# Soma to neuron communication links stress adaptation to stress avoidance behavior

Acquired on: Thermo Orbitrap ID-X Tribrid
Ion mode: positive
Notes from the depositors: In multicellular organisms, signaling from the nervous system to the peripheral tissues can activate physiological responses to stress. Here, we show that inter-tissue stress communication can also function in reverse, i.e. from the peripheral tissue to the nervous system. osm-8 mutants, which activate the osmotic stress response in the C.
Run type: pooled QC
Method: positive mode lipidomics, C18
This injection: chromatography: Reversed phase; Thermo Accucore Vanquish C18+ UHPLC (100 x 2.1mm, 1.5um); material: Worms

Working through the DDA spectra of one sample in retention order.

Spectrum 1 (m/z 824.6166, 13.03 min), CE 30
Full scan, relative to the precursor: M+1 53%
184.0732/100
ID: C47H87NO8P+; most likely C47H86NO8P as [M+H]+. No structure assigned. Estimated probability 0.99.
Fragment ions: 184.0732 C5H15NO4P+

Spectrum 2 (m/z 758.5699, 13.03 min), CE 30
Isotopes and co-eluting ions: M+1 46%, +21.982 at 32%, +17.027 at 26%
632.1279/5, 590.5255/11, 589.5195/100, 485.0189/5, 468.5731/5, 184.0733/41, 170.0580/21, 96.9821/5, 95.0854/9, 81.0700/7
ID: C42H81NO8P+; most likely C42H80NO8P as [M+H]+. No structure assigned. Class: Glycerophospholipids. Estimated probability 0.97.
Fragment ions: 589.5195 C38H69O4+ | 184.0733 C5H15NO4P+ | 170.0580 C4H13NO4P+ | 95.0854 C7H11+ | 81.0700 C6H9+
Possible structures for C42H80NO8P [M+H]+ (probability): 28% PE-NMe2(20:2(11Z,14Z)/15:0), CCCCCC=CCC=CCCCCCCCCCC(=O)OCC(COP(=O)(O)OCCN(C)C)OC(=O)CCCCCCCCCCCCCC | 24% PE-NMe2(15:0/20:2(11Z,14Z)), CCCCCC=CCC=CCCCCCCCCCC(=O)OC(COC(=O)CCCCCCCCCCCCCC)COP(=O)(O)OCCN(C)C | 48% something else

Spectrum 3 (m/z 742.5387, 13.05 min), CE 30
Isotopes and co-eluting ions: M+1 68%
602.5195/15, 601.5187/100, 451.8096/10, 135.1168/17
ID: The ion is C41H77NO8P+. Class: Glycerophospholipids. Estimated probability 1.00.
Fragment ions: 601.5187 C39H69O4+ | 135.1168 C10H15+

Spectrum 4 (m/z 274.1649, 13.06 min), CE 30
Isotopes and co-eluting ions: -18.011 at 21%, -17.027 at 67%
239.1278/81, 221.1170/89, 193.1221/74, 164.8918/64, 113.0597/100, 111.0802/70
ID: C13H24NO5+; most likely C13H20O5 as [M+NH4]+. No structure assigned. Estimated probability 0.93.
Fragment ions: 239.1278 C13H19O4+ | 221.1170 C13H17O3+ | 193.1221 C12H17O2+ | 113.0597 C6H9O2+ | 111.0802 C7H11O+

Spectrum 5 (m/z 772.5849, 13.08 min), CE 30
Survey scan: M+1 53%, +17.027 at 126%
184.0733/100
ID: C43H83NO8P+; most likely C43H82NO8P as [M+H]+. No structure assigned. Class: Glycerophospholipids. Estimated probability 0.99.
Fragment ions: 184.0733 C5H15NO4P+

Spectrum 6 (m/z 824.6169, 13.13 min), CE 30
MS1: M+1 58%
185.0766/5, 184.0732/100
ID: The ion is C47H87NO8P+. Class: Glycerophospholipids. Estimated probability 1.00.
Fragment ions: 184.0732 C5H15NO4P+

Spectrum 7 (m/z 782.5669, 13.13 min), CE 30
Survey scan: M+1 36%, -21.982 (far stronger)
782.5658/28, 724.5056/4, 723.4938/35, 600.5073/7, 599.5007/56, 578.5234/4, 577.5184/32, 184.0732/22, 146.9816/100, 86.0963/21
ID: [M+Na]+ of PC 34:1, C42H82NO8P. Estimated probability 0.96.
Fragment ions: 782.5658 C42H82NNaO8P+ (precursor) | 723.4938 C39H73NaO8P+ | 600.5073 C33H72NNaO4P+ | 577.5184 C37H69O4+ | 146.9816 C2H5NaO4P+ | 86.0963 C5H12N+

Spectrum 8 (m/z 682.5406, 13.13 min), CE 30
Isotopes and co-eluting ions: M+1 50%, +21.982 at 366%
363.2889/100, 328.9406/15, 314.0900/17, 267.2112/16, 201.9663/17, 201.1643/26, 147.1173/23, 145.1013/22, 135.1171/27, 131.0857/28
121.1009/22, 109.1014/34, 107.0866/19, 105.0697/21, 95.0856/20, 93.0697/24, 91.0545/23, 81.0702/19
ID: C43H72NO5+; most likely C43H68O5 as [M+NH4]+. No structure assigned. Class: Glycerolipids. Estimated probability 1.00.
Fragment ions: 363.2889 C23H39O3+ | 267.2112 C20H27+ | 201.1643 C15H21+ | 147.1173 C11H15+ | 145.1013 C11H13+ | 135.1171 C10H15+ | 131.0857 C10H11+ | 121.1009 C9H13+ | 109.1014 C8H13+ | 105.0697 C8H9+ | 95.0856 C7H11+ | 93.0697 C7H9+ | 91.0545 C7H7+ | 81.0702 C6H9+

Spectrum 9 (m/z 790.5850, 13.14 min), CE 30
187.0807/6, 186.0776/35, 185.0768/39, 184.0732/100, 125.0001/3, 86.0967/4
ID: Not annotated.

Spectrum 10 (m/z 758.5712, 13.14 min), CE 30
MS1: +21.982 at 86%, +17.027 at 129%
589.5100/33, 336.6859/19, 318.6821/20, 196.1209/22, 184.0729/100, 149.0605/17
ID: Lipid: PC 34:2 (C42H80NO8P, [M+H]+).
Fragment ions: 184.0729 C5H15NO4P+

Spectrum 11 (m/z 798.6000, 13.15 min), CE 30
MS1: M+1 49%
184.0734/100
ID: Ion formula probably C45H85NO8P+.
Fragment ions: 184.0734 C5H15NO4P+

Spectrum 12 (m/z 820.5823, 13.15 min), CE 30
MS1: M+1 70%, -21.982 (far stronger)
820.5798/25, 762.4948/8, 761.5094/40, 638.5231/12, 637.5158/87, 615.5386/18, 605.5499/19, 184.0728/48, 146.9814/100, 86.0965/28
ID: Ion formula probably C45H84NNaO8P+.
Fragment ions: 820.5798 C45H84NNaO8P+ (precursor) | 761.5094 C42H75NaO8P+ | 638.5231 C36H74NNaO4P+ | 605.5499 C39H73O4+ | 146.9814 C2H5NaO4P+ | 86.0965 C5H12N+
